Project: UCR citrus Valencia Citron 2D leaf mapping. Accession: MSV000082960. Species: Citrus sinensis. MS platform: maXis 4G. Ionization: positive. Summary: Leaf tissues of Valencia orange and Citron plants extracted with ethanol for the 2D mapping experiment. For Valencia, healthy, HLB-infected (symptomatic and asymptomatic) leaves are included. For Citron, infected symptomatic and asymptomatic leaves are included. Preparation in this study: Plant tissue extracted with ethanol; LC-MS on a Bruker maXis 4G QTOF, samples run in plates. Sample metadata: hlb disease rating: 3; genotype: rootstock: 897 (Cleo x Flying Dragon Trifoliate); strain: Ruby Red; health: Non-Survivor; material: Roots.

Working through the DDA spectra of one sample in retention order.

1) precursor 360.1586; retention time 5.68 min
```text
79.0531 (0.075) C6H7+
105.0338 (0.404) C7H5O+
107.0462 (0.165)
120.0801 (0.229) C8H10N+
130.0632 (0.098) C9H8N+
132.0793 (1.000) C9H10N+
204.0814 (0.076) C15H10N+
218.0954 (0.297) C16H12N+
220.1096 (0.917) C16H14N+
221.1138 (0.090)
238.1232 (0.448) C16H16NO+
266.0716 (0.064)
342.1465 (0.177) C23H20NO2+ (loss of H2O)
360.1583 (0.329) C23H22NO3+ precursor
```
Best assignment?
Likely formula C23H21NO3 ([M+H]+, ion C23H22NO3+).
Possible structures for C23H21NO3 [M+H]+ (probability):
(2,3-diphenylmorpholin-2-yl) benzoate, O=C(OC1(c2ccccc2)OCCNC1c1ccccc1)c1ccccc1: 0.18
none of these: 0.82

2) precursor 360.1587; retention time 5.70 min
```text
105.0332 (0.313) C7H5O+
107.0495 (0.104) C7H7O+
115.0542 (0.150) C9H7+
118.0628 (0.143)
120.0804 (0.321) C8H10N+
132.0804 (0.712) C9H10N+
218.0952 (0.344) C16H12N+
220.1113 (1.000) C16H14N+
238.1216 (0.564) C16H16NO+
264.0833 (0.121)
275.0833 (0.132)
321.0598 (0.106)
342.1467 (0.108) C23H20NO2+ (loss of H2O)
360.1582 (0.325) C23H22NO3+ precursor
```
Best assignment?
Likely formula C23H21NO3 ([M+H]+, ion C23H22NO3+).
Possible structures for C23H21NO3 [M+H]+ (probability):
(2,3-diphenylmorpholin-2-yl) benzoate, O=C(OC1(c2ccccc2)OCCNC1c1ccccc1)c1ccccc1: 0.18
none of these: 0.82

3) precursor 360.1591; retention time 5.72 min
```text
105.0311 (0.158)
115.0551 (0.221) C9H7+
132.0802 (0.916) C9H10N+
153.0703 (0.204) C12H9+
204.0801 (0.161) C15H10N+
205.0878 (0.218)
219.0991 (0.161) C13H15O3+
220.1101 (1.000) C16H14N+
238.1229 (0.896) C16H16NO+
239.1297 (0.153)
275.0774 (0.136)
327.1197 (0.142)
342.1406 (0.180)
360.1592 (0.548) C23H22NO3+ precursor
```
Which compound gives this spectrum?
Likely formula C23H21NO3 ([M+H]+, ion C23H22NO3+).
Possible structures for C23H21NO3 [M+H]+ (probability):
(2,3-diphenylmorpholin-2-yl) benzoate, O=C(OC1(c2ccccc2)OCCNC1c1ccccc1)c1ccccc1: 0.17
none of these: 0.83

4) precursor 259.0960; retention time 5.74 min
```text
171.0816 (0.018)
199.0724 (0.017)
201.0535 (0.067) C12H9O3+ (loss of C3H6O)
203.0348 (0.036) C11H7O4+ (loss of C4H8)
213.0532 (0.056) C13H9O3+ (loss of C2H6O)
217.0501 (0.017) C12H9O4+ (loss of C3H6)
226.0617 (0.016)
227.0699 (0.158) C14H11O3+ (loss of CH4O)
228.0765 (0.020)
229.0491 (0.355) C13H9O4+ (loss of C2H6)
230.0543 (0.041)
243.0645 (0.028) C14H11O4+ (loss of CH4)
244.0705 (0.052)
259.0962 (1.000) C15H15O4+ precursor
```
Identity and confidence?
Ion formula C15H15O4+; adduct and structure open.

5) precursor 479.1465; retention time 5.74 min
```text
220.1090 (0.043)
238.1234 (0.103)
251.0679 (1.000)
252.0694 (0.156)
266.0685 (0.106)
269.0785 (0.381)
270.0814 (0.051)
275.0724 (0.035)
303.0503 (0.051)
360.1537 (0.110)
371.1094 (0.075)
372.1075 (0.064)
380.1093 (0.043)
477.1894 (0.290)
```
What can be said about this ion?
Ion formula C28H24NaO6+; adduct and structure open.

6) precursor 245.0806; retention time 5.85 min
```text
129.0624 (0.028)
147.0447 (0.031)
175.0379 (0.396) C10H7O3+ (loss of C4H6O)
184.0164 (0.028)
187.0430 (0.075)
188.0438 (0.035)
188.0682 (0.037)
199.0424 (0.037)
199.0760 (0.044) C13H11O2+ (loss of CH2O2)
203.0694 (1.000) C12H11O3+ (loss of C2H2O)
204.0739 (0.154)
227.0672 (0.083)
243.1046 (0.038)
245.0814 (0.826) C14H13O4+ precursor
```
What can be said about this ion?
Ion formula C14H13O4+; adduct and structure open. Likely class: Coumarins and derivatives. Possibly formed in the source.

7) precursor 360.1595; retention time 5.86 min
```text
98.9761 (0.141)
105.0312 (0.329)
107.0498 (0.175) C7H7O+
120.0811 (0.252) C8H10N+
130.0652 (0.164) C9H8N+
132.0797 (0.937) C9H10N+
142.0668 (0.103)
203.0714 (0.146) C12H11O3+
204.0797 (0.134) C15H10N+
218.0949 (0.207) C16H12N+
220.1113 (1.000) C16H14N+
221.1143 (0.172)
238.1212 (0.470) C16H16NO+
360.1581 (0.420) C23H22NO3+ precursor
```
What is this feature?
Likely formula C23H21NO3 ([M+H]+, ion C23H22NO3+).
Possible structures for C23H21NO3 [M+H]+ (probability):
(2,3-diphenylmorpholin-2-yl) benzoate, O=C(OC1(c2ccccc2)OCCNC1c1ccccc1)c1ccccc1: 0.17
none of these: 0.83

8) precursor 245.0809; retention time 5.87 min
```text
117.0693 (0.071) C9H9+
147.0420 (0.105)
153.0737 (0.086)
175.0385 (0.406) C10H7O3+ (loss of C4H6O)
182.0560 (0.090)
187.0359 (0.105)
189.0574 (0.135)
203.0687 (0.550) C12H11O3+ (loss of C2H2O)
204.0763 (0.144)
217.0904 (0.071)
221.9287 (0.081)
223.9646 (0.083)
227.0752 (0.152)
245.0800 (1.000) C14H13O4+ precursor
```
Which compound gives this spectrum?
Ion formula C14H13O4+; adduct and structure open. Likely class: Coumarins and derivatives. Possibly formed in the source.

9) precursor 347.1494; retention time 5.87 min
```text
85.0644 (0.053) C5H9O+
175.0383 (0.169) C10H7O3+
189.0188 (0.047)
203.0692 (0.067) C12H11O3+
217.0852 (0.044) C13H13O3+
227.0706 (0.450) C14H11O3+
228.0751 (0.050)
245.0815 (1.000) C14H13O4+
246.0843 (0.091)
303.0580 (0.047)
325.1027 (0.071)
329.1383 (0.553) C19H21O5+ (loss of H2O)
330.1418 (0.092)
347.1511 (0.073) C19H23O6+ precursor
```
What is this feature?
Likely formula C19H22O6 ([M+H]+, ion C19H23O6+). Likely class: Coumarins and derivatives.
Possible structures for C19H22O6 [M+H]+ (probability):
CC(C)CC(=O)OC1C(O)c2c(ccc3ccc(=O)oc23)OC1(C)C: 0.47
CCC(C)C(=O)OC1C(O)c2c(ccc3ccc(=O)oc23)OC1(C)C: 0.08
CC(C)CC(=O)OC1c2c(ccc3ccc(=O)oc23)OC(C)(C)C1O: 0.03
none of these: 0.42

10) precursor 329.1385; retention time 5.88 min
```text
85.0645 (0.102) C5H9O+
175.0381 (0.204) C10H7O3+
199.0743 (0.033)
217.0864 (0.048) C13H13O3+
227.0700 (0.536) C14H11O3+
228.0735 (0.052)
245.0806 (1.000) C14H13O4+ (loss of C5H8O)
246.0842 (0.137)
303.0546 (0.028)
321.0644 (0.021)
325.1026 (0.027)
329.1382 (0.514) C19H21O5+ precursor
```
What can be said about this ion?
Ion formula C19H21O5+; adduct and structure open. Likely class: Coumarins and derivatives.
Possible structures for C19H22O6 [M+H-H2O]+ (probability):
CC(C)CC(=O)OC1C(O)c2c(ccc3ccc(=O)oc23)OC1(C)C: 0.13
none of these: 0.87

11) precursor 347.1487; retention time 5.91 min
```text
85.0647 (0.087) C5H9O+
175.0388 (0.256) C10H7O3+
187.0390 (0.037)
199.0742 (0.057) C13H11O2+
203.0328 (0.053) C11H7O4+
203.0698 (0.061) C12H11O3+
217.0854 (0.066) C13H13O3+
227.0697 (0.521) C14H11O3+
228.0719 (0.048)
245.0803 (1.000) C14H13O4+
246.0839 (0.132)
329.1378 (0.534) C19H21O5+ (loss of H2O)
330.1421 (0.073)
347.1471 (0.062) C19H23O6+ precursor
```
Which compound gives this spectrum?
Ion formula C19H23O6+; adduct and structure open. Likely class: Coumarins and derivatives.

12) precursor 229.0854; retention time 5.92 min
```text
131.0496 (0.029) C9H7O+ (loss of C5H6O2)
147.0432 (0.031) C9H7O2+ (loss of C5H6O)
159.0432 (0.052) C10H7O2+ (loss of C4H6O)
163.0403 (0.013)
173.0582 (0.022) C11H9O2+ (loss of C3H4O)
175.0383 (0.240) C10H7O3+ (loss of C4H6)
176.0419 (0.021)
187.0381 (0.093) C11H7O3+ (loss of C3H6)
187.0748 (0.026) C12H11O2+ (loss of C2H2O)
189.0523 (0.015) C11H9O3+ (loss of C3H4)
201.0535 (0.035) C12H9O3+ (loss of C2H4)
211.0755 (0.016) C14H11O2+ (loss of H2O)
214.0622 (0.015)
229.0854 (1.000) C14H13O3+ precursor
```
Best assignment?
Ion formula C14H13O3+; adduct and structure open.

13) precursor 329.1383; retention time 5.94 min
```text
85.0639 (0.091) C5H9O+
171.0801 (0.029)
175.0390 (0.149) C10H7O3+
176.0412 (0.021)
199.0766 (0.029)
203.0330 (0.025)
217.0851 (0.045) C13H13O3+
227.0700 (0.521) C14H11O3+
228.0727 (0.048)
245.0805 (1.000) C14H13O4+ (loss of C5H8O)
246.0829 (0.113)
325.1008 (0.026)
329.1384 (0.541) C19H21O5+ precursor
```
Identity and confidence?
Ion formula C19H21O5+; adduct and structure open.
Possible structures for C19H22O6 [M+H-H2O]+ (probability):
CC(C)CC(=O)OC1C(O)c2c(ccc3ccc(=O)oc23)OC1(C)C: 0.13
none of these: 0.87

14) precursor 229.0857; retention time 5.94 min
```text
131.0477 (0.036) C9H7O+ (loss of C5H6O2)
147.0419 (0.027)
159.0437 (0.065) C10H7O2+ (loss of C4H6O)
173.0585 (0.022) C11H9O2+ (loss of C3H4O)
175.0388 (0.270) C10H7O3+ (loss of C4H6)
176.0392 (0.022)
187.0387 (0.100) C11H7O3+ (loss of C3H6)
187.0756 (0.024) C12H11O2+ (loss of C2H2O)
189.0537 (0.015) C11H9O3+ (loss of C3H4)
201.0547 (0.028) C12H9O3+ (loss of C2H4)
211.0744 (0.016) C14H11O2+ (loss of H2O)
213.0560 (0.015)
214.0615 (0.017)
229.0859 (1.000) C14H13O3+ precursor
```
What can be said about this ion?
Ion formula C14H13O3+; adduct and structure open. Likely class: Coumarins and derivatives.

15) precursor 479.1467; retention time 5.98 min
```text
213.1265 (0.026)
229.0858 (0.048) C14H13O3+
249.1826 (0.025)
251.0674 (1.000)
252.0718 (0.156)
257.0621 (0.043)
266.0700 (0.090)
269.0789 (0.306)
270.0826 (0.030)
303.0557 (0.069)
321.0668 (0.028)
371.1053 (0.117)
372.1054 (0.025)
479.1504 (0.127) C28H24NaO6+ precursor
```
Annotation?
Ion formula C28H24NaO6+; adduct and structure open. Likely class: Coumarins and derivatives.

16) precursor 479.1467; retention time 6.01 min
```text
171.0805 (0.028)
213.1264 (0.140) C15H17O+
251.0679 (1.000)
252.0722 (0.154)
257.0641 (0.033)
266.0714 (0.044)
269.0765 (0.206) C14H14NaO4+
270.0812 (0.042)
275.0704 (0.032)
303.0514 (0.040)
321.0604 (0.024)
371.1039 (0.067)
372.1076 (0.034)
479.1466 (0.151) C28H24NaO6+ precursor
```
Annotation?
Ion formula C28H24NaO6+; adduct and structure open.

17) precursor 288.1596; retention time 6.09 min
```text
115.0537 (0.070) C9H7+
175.0402 (0.074)
189.0534 (0.236) C11H9O3+ (loss of C6H13N)
201.0914 (0.084) C13H13O2+ (loss of C4H9NO)
210.0642 (0.081)
213.0725 (0.095)
229.0829 (0.067)
243.0545 (0.068)
243.1007 (1.000) C15H15O3+ (loss of C2H7N)
244.1081 (0.152)
270.0727 (0.071)
273.0529 (0.079)
275.0806 (0.119)
279.0773 (0.250)
```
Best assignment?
Ion formula C17H22NO3+; adduct and structure open.

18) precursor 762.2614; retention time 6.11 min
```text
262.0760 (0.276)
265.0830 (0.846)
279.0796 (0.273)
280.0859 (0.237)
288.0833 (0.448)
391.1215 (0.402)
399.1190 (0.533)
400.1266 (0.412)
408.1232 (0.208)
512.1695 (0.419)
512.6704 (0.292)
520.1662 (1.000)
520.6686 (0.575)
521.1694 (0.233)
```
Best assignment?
No confident match or formula.

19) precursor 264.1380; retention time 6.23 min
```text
103.0522 (0.037)
131.0486 (1.000) C9H7O+
132.0525 (0.088)
134.0950 (0.080) C9H12N+
135.1010 (0.035)
264.1368 (0.642) C18H18NO+ precursor
```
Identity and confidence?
Ion formula C18H18NO+; adduct and structure open.

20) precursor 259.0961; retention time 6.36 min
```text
115.0537 (0.035) C9H7+
172.0732 (0.033)
189.0572 (0.069)
201.0525 (0.045) C12H9O3+ (loss of C3H6O)
202.0836 (0.050)
205.0512 (0.114)
213.0543 (0.028) C13H9O3+ (loss of C2H6O)
217.0503 (0.061) C12H9O4+ (loss of C3H6)
217.0847 (0.035) C13H13O3+ (loss of C2H2O)
227.0701 (0.100) C14H11O3+ (loss of CH4O)
229.0482 (0.198) C13H9O4+ (loss of C2H6)
229.0819 (0.026)
243.1028 (0.063)
259.0964 (1.000) C15H15O4+ precursor
```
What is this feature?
Ion formula C15H15O4+; adduct and structure open.

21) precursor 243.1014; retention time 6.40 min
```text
131.0483 (0.495) C9H7O+
159.0453 (0.187)
161.0636 (0.086)
173.0594 (0.071) C11H9O2+ (loss of C4H6O)
175.0385 (0.061) C10H7O3+ (loss of C5H8)
187.0383 (0.061) C11H7O3+ (loss of C4H8)
187.0791 (0.051)
189.0534 (1.000) C11H9O3+ (loss of C4H6)
190.0561 (0.066)
201.0550 (0.197) C12H9O3+ (loss of C3H6)
202.0526 (0.052)
213.0556 (0.072) C13H9O3+ (loss of C2H6)
227.0704 (0.061) C14H11O3+ (loss of CH4)
243.1019 (0.984) C15H15O3+ precursor
```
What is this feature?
Ion formula C15H15O3+; adduct and structure open. Likely class: Coumarins and derivatives.

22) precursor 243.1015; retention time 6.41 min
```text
115.0534 (0.021)
128.0650 (0.035)
131.0482 (0.176) C9H7O+
159.0464 (0.034)
173.0586 (0.047) C11H9O2+ (loss of C4H6O)
189.0532 (0.561) C11H9O3+ (loss of C4H6)
190.0606 (0.035)
197.0603 (0.022) C13H9O2+ (loss of C2H6O)
201.0568 (0.082)
203.0715 (0.039) C12H11O3+ (loss of C3H4)
213.0522 (0.039) C13H9O3+ (loss of C2H6)
227.0712 (0.051) C14H11O3+ (loss of CH4)
228.0762 (0.026)
243.1010 (1.000) C15H15O3+ precursor
```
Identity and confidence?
Ion formula C15H15O3+; adduct and structure open. Likely class: Coumarins and derivatives.

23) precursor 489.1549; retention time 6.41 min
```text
175.0385 (0.124) C10H7O3+
187.0356 (0.053)
191.0348 (0.071) C10H7O4+
203.0333 (0.048) C11H7O4+
203.0688 (0.640) C12H11O3+
204.0761 (0.107)
244.0616 (0.035)
245.0804 (1.000) C14H13O4+
246.0827 (0.100)
259.0972 (0.036)
265.0840 (0.056) C17H13O3+
272.0584 (0.041)
273.0609 (0.032)
486.1581 (0.051)
```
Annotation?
Ion formula C28H25O8+; adduct and structure open.

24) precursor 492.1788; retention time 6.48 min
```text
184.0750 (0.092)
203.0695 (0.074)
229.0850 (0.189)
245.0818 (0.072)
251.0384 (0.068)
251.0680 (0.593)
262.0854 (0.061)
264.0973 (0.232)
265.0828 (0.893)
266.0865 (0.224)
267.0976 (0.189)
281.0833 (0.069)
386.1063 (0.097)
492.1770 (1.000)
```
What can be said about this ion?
Unknown.

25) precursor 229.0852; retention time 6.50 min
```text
131.0498 (0.013) C9H7O+ (loss of C5H6O2)
147.0435 (0.021) C9H7O2+ (loss of C5H6O)
159.0434 (0.026) C10H7O2+ (loss of C4H6O)
173.0577 (0.010) C11H9O2+ (loss of C3H4O)
175.0379 (0.132) C10H7O3+ (loss of C4H6)
176.0405 (0.013)
187.0372 (0.048) C11H7O3+ (loss of C3H6)
187.0749 (0.019) C12H11O2+ (loss of C2H2O)
201.0541 (0.020) C12H9O3+ (loss of C2H4)
201.0922 (0.007) C13H13O2+ (loss of CO)
211.0757 (0.011) C14H11O2+ (loss of H2O)
213.0537 (0.008) C13H9O3+ (loss of CH4)
214.0599 (0.008)
229.0854 (1.000) C14H13O3+ precursor
```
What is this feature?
Ion formula C14H13O3+; adduct and structure open. Likely class: Coumarins and derivatives.

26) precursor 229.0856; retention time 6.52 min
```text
131.0485 (0.021) C9H7O+ (loss of C5H6O2)
147.0432 (0.017) C9H7O2+ (loss of C5H6O)
155.0848 (0.009) C12H11+ (loss of C2H2O3)
159.0438 (0.037) C10H7O2+ (loss of C4H6O)
173.0586 (0.013) C11H9O2+ (loss of C3H4O)
175.0390 (0.173) C10H7O3+ (loss of C4H6)
187.0390 (0.067) C11H7O3+ (loss of C3H6)
187.0754 (0.012) C12H11O2+ (loss of C2H2O)
188.0436 (0.009)
189.0537 (0.010) C11H9O3+ (loss of C3H4)
201.0541 (0.021) C12H9O3+ (loss of C2H4)
213.0549 (0.008) C13H9O3+ (loss of CH4)
214.0640 (0.018)
229.0851 (1.000) C14H13O3+ precursor
```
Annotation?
Ion formula C14H13O3+; adduct and structure open. May be an in-source fragment of 24.

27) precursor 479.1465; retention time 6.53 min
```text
175.0385 (0.052) C10H7O3+
189.0549 (0.044) C11H9O3+
229.0856 (0.118) C14H13O3+
251.0678 (1.000)
252.0694 (0.180)
257.0634 (0.046)
266.0708 (0.081)
269.0778 (0.375)
270.0810 (0.042)
275.0787 (0.047)
292.0905 (0.046)
371.1050 (0.106)
380.1086 (0.048)
479.1482 (0.142) C28H24NaO6+ precursor
```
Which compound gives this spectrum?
Ion formula C28H24NaO6+; adduct and structure open.

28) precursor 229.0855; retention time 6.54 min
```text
131.0496 (0.021) C9H7O+ (loss of C5H6O2)
147.0426 (0.021) C9H7O2+ (loss of C5H6O)
159.0443 (0.034) C10H7O2+ (loss of C4H6O)
173.0584 (0.014) C11H9O2+ (loss of C3H4O)
175.0385 (0.143) C10H7O3+ (loss of C4H6)
176.0415 (0.013)
187.0381 (0.056) C11H7O3+ (loss of C3H6)
187.0742 (0.013) C12H11O2+ (loss of C2H2O)
189.0527 (0.010) C11H9O3+ (loss of C3H4)
201.0543 (0.014) C12H9O3+ (loss of C2H4)
201.0921 (0.011) C13H13O2+ (loss of CO)
213.0556 (0.012) C13H9O3+ (loss of CH4)
214.0619 (0.009)
229.0853 (1.000) C14H13O3+ precursor
```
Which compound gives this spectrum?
Ion formula C14H13O3+; adduct and structure open. Likely class: Coumarins and derivatives.

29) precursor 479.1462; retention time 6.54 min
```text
251.0680 (1.000)
252.0710 (0.113)
253.0768 (0.024)
257.0623 (0.023)
266.0697 (0.066)
269.0784 (0.260)
270.0823 (0.078)
273.0699 (0.052)
275.0708 (0.025)
371.1084 (0.080) C27H15O2+
380.1048 (0.024)
476.1362 (0.040)
477.1800 (0.028)
479.1512 (0.149)
```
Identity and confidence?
Ion formula C28H24NaO6+; adduct and structure open. Likely class: Coumarins and derivatives.

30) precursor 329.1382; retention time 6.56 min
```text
128.0593 (0.060)
155.0866 (0.036)
171.0805 (0.071) C12H11O+
175.0384 (0.195) C10H7O3+
176.0440 (0.041)
184.0485 (0.032)
185.0578 (0.059) C12H9O2+
199.0750 (0.291) C13H11O2+
227.0686 (1.000) C14H11O3+
228.0736 (0.145)
245.0803 (0.357) C14H13O4+ (loss of C5H8O)
271.0948 (0.036)
327.1539 (0.173)
329.1360 (0.101) C19H21O5+ precursor
```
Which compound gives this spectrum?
Ion formula C19H21O5+; adduct and structure open. Likely class: Coumarins and derivatives.
Possible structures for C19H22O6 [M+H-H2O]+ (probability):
CC(C)CC(=O)OC1C(O)c2c(ccc3ccc(=O)oc23)OC1(C)C: 0.08
CC(C)CC(=O)OC1c2c(ccc3ccc(=O)oc23)OC(C)(C)C1O: 0.05
none of these: 0.87
